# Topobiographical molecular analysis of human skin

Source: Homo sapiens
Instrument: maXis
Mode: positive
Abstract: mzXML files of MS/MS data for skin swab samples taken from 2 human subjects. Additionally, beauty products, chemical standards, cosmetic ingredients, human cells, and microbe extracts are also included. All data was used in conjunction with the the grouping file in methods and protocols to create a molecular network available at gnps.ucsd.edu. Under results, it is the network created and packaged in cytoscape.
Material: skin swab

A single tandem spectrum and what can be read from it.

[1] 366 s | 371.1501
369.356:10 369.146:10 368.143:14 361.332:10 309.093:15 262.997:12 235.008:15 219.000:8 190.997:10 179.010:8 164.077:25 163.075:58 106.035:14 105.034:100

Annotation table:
1 (371.1501): The ion is C21H23O6+. Estimated probability 0.93.
Annotated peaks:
  105.034 C7H5O+
  163.075 C10H11O2+
